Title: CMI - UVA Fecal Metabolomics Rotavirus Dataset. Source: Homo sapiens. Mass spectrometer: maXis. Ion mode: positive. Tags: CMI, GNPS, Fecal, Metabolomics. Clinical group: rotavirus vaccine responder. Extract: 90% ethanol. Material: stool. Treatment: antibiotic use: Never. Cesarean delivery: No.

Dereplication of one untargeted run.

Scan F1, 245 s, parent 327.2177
mass = 81.0683; intensity = 22
mass = 95.0851; intensity = 17; annotation = C7H11+
mass = 107.0862; intensity = 28; annotation = C8H11+
mass = 109.1010; intensity = 20; annotation = C8H13+
mass = 119.0854; intensity = 25; annotation = C9H11+
mass = 121.1010; intensity = 21; annotation = C9H13+
mass = 133.1016; intensity = 16; annotation = C10H13+
mass = 135.1166; intensity = 16; annotation = C10H15+
mass = 145.1043; intensity = 16
mass = 149.1326; intensity = 17; annotation = C11H17+
mass = 163.1112; intensity = 25
mass = 181.1236; intensity = 20; annotation = C11H17O2+
mass = 245.1913; intensity = 21; annotation = C17H25O+ (CH6O4 lost)
mass = 263.2013; intensity = 87; annotation = C17H27O2+ (CH2O2 + H2O lost)
mass = 273.1863; intensity = 52; annotation = C18H25O2+ (3 H2O lost)
mass = 291.1958; intensity = 100; annotation = C18H27O3+ (2 H2O lost)
mass = 292.2017; intensity = 34
mass = 309.2074; intensity = 19; annotation = C18H29O4+ (H2O lost)
-> Composition C18H31O5+; not identified further.

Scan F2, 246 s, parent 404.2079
mass = 93.0700; intensity = 14; annotation = C7H9+
mass = 105.0701; intensity = 100; annotation = C8H9+
mass = 106.0737; intensity = 7
mass = 121.0643; intensity = 56; annotation = C8H9O+
mass = 129.0556; intensity = 12; annotation = C6H9O3+
mass = 147.0646; intensity = 15
mass = 267.1256; intensity = 6
mass = 387.1822; intensity = 4; annotation = C22H27O6+ (NH3 lost)
-> Likely formula C22H26O6 ([M+NH4]+, ion C22H30NO6+).
Ranked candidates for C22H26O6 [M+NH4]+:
Cc1ccc(C2OC3COC(c4ccc(C)cc4)OC3C(C(O)CO)O2)cc1, p=47%
Cc1ccc(C2OCC(C(O)C(O)C3COC(c4ccc(C)cc4)O3)O2)cc1, p=9%
Cc1ccccc1C1OC2COC(c3ccccc3C)OC2C(C(O)CO)O1, p=4%
Cc1ccc(C2OCC(C3OC(c4ccc(C)cc4)OC3C(O)CO)O2)cc1, p=3%
something else, p=37%

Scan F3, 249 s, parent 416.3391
mass = 83.0507; intensity = 10
mass = 85.0280; intensity = 61; annotation = C4H5O2+
mass = 109.1009; intensity = 11; annotation = C8H13+
mass = 125.0921; intensity = 10
mass = 133.1031; intensity = 17
mass = 141.0766; intensity = 10
mass = 144.1026; intensity = 10; annotation = C7H14NO2+
mass = 147.0844; intensity = 10
mass = 209.1214; intensity = 24
mass = 216.1693; intensity = 10
mass = 227.1291; intensity = 10; annotation = C12H19O4+
mass = 231.0532; intensity = 10
mass = 242.1864; intensity = 10
mass = 374.1591; intensity = 14
mass = 397.3130; intensity = 21
mass = 398.2997; intensity = 13
mass = 414.3282; intensity = 27
mass = 416.3374; intensity = 100; annotation = C23H46NO5+ precursor
-> Lipid: CAR 16:0;O (C23H45NO5, [M+H]+).

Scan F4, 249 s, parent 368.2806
mass = 85.0285; intensity = 48; annotation = C4H5O2+
mass = 95.0855; intensity = 2; annotation = C7H11+
mass = 144.1023; intensity = 3; annotation = C7H14NO2+
mass = 189.1646; intensity = 5; annotation = C14H21+
mass = 207.1762; intensity = 3; annotation = C14H23O+
mass = 309.2078; intensity = 4; annotation = C18H29O4+ (C3H9N lost)
mass = 368.2812; intensity = 100; annotation = C21H38NO4+ precursor
-> Level 3: CAR 14:2 | C21H37NO4 | [M+H]+. Double-bond position and branching are not determined.

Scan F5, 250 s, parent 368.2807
mass = 81.0711; intensity = 2; annotation = C6H9+
mass = 83.0853; intensity = 2; annotation = C6H11+
mass = 85.0282; intensity = 40; annotation = C4H5O2+
mass = 109.1025; intensity = 2; annotation = C8H13+
mass = 123.1175; intensity = 2; annotation = C9H15+
mass = 133.1031; intensity = 2
mass = 144.1025; intensity = 3; annotation = C7H14NO2+
mass = 163.1512; intensity = 2
mass = 189.1650; intensity = 5; annotation = C14H21+
mass = 207.1756; intensity = 3; annotation = C14H23O+
mass = 309.2093; intensity = 3
mass = 368.2809; intensity = 100; annotation = C21H38NO4+ precursor
-> CAR 14:2, C21H37NO4, [M+H]+; acylcarnitine by its class-specific fragments. The chain is known only by its carbons and double bonds.

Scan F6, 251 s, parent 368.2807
mass = 85.0277; intensity = 38; annotation = C4H5O2+
mass = 95.0846; intensity = 3
mass = 96.0821; intensity = 2; annotation = C6H10N+
mass = 97.1049; intensity = 2
mass = 109.0637; intensity = 4
mass = 109.1027; intensity = 3
mass = 123.0880; intensity = 3
mass = 123.1126; intensity = 3
mass = 133.1014; intensity = 2; annotation = C10H13+
mass = 157.0472; intensity = 2
mass = 169.0499; intensity = 2; annotation = C8H9O4+
mass = 189.1660; intensity = 3
mass = 208.0956; intensity = 2
mass = 219.1929; intensity = 2
mass = 308.1724; intensity = 2
mass = 309.2034; intensity = 5
mass = 366.2587; intensity = 3
mass = 368.2814; intensity = 100; annotation = C21H38NO4+ precursor
-> Composition C21H38NO4+; not identified further. Class: Fatty Acyls.

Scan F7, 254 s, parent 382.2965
mass = 83.0849; intensity = 2; annotation = C6H11+
mass = 85.0279; intensity = 20; annotation = C4H5O2+
mass = 86.0315; intensity = 1
mass = 95.0852; intensity = 1; annotation = C7H11+
mass = 97.1010; intensity = 1; annotation = C7H13+
mass = 107.0864; intensity = 1; annotation = C8H11+
mass = 109.1018; intensity = 7; annotation = C8H13+
mass = 123.1171; intensity = 5; annotation = C9H15+
mass = 139.1141; intensity = 1
mass = 144.1028; intensity = 3; annotation = C7H14NO2+
mass = 153.1287; intensity = 2; annotation = C10H17O+
mass = 203.1844; intensity = 2
mass = 241.1448; intensity = 2; annotation = C13H21O4+
mass = 255.1602; intensity = 4; annotation = C14H23O4+
mass = 267.1591; intensity = 2; annotation = C15H23O4+
mass = 323.2216; intensity = 2; annotation = C19H31O4+ (C3H9N lost)
mass = 365.3245; intensity = 1
mass = 382.2967; intensity = 100; annotation = C22H40NO4+ precursor
-> [M+H]+ of CAR 15:2, C22H39NO4 (rule-based lipid annotation).

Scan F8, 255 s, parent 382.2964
mass = 81.0713; intensity = 1
mass = 83.0846; intensity = 2
mass = 85.0283; intensity = 18; annotation = C4H5O2+
mass = 105.0708; intensity = 1; annotation = C8H9+
mass = 109.1017; intensity = 5; annotation = C8H13+
mass = 111.1187; intensity = 2
mass = 123.1178; intensity = 4; annotation = C9H15+
mass = 144.0995; intensity = 3
mass = 165.1268; intensity = 2
mass = 171.0678; intensity = 1
mass = 203.1813; intensity = 2; annotation = C15H23+
mass = 221.1933; intensity = 1
mass = 241.1441; intensity = 2; annotation = C13H21O4+
mass = 255.1617; intensity = 3
mass = 267.1624; intensity = 2
mass = 323.2235; intensity = 1; annotation = C19H31O4+ (C3H9N lost)
mass = 365.3213; intensity = 1
mass = 382.2966; intensity = 100; annotation = C22H40NO4+ precursor
-> Composition C22H40NO4+; not identified further.

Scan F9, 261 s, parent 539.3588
mass = 81.0717; intensity = 8
mass = 85.0240; intensity = 8
mass = 121.1023; intensity = 11; annotation = C9H13+
mass = 143.1058; intensity = 9
mass = 149.1362; intensity = 8
mass = 161.1279; intensity = 8
mass = 175.1122; intensity = 7; annotation = C12H15O+
mass = 185.1325; intensity = 6; annotation = C14H17+
mass = 187.1174; intensity = 7
mass = 201.1675; intensity = 7
mass = 213.1597; intensity = 6
mass = 357.2807; intensity = 100; annotation = C24H37O2+
mass = 358.2801; intensity = 38
mass = 441.3418; intensity = 6
mass = 460.3445; intensity = 7
mass = 507.5001; intensity = 10
mass = 536.3113; intensity = 8
mass = 537.3281; intensity = 6
-> Composition C30H51O8+; not identified further. Class: Steroids and steroid derivatives.
Ranked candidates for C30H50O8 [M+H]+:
CC(CCC(=O)O)C1CCC2C3CCC4CC(OC5OC(CO)C(O)C(O)C5O)CCC4(C)C3CCC12C, p=11%
CC(CCC(=O)O)C1CCC2C3C(O)CC4CC(OC5OC(C)C(O)C(O)C5O)CCC4(C)C3CCC12C (in silico), p=4%
something else, p=85%

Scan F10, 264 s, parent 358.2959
mass = 81.0688; intensity = 5
mass = 84.0811; intensity = 3; annotation = C5H10N+
mass = 85.0284; intensity = 51; annotation = C4H5O2+
mass = 105.0694; intensity = 3; annotation = C8H9+
mass = 109.1022; intensity = 3; annotation = C8H13+
mass = 134.1038; intensity = 2
mass = 144.1038; intensity = 3
mass = 163.0765; intensity = 6; annotation = C10H11O2+
mass = 164.0783; intensity = 2
mass = 197.1911; intensity = 2; annotation = C13H25O+
mass = 245.1879; intensity = 2
mass = 275.2025; intensity = 3
mass = 299.2207; intensity = 15
mass = 300.2283; intensity = 2
mass = 358.2985; intensity = 100; annotation = C20H40NO4+ precursor
-> [M+H]+ of CAR 13:0, C20H39NO4 (rule-based lipid annotation).

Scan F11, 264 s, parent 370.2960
mass = 85.0281; intensity = 100; annotation = C4H5O2+
mass = 91.0533; intensity = 5
mass = 135.1203; intensity = 4
mass = 309.2015; intensity = 7
mass = 311.2212; intensity = 8; annotation = C18H31O4+ (C3H9N lost)
mass = 353.2831; intensity = 5
mass = 355.2653; intensity = 4
mass = 368.2824; intensity = 45
mass = 370.2945; intensity = 88; annotation = C21H40NO4+ precursor
-> Composition C21H40NO4+; not identified further.

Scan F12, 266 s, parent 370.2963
mass = 85.0286; intensity = 52; annotation = C4H5O2+
mass = 86.0338; intensity = 3
mass = 95.0838; intensity = 3
mass = 121.0999; intensity = 2
mass = 144.1037; intensity = 4
mass = 191.1805; intensity = 5; annotation = C14H23+
mass = 209.1857; intensity = 2
mass = 311.2214; intensity = 11; annotation = C18H31O4+ (C3H9N lost)
mass = 312.2203; intensity = 3
mass = 368.2834; intensity = 4
mass = 370.2970; intensity = 100; annotation = C21H40NO4+ precursor
-> Level 3: CAR 14:1 | C21H39NO4 | [M+H]+.
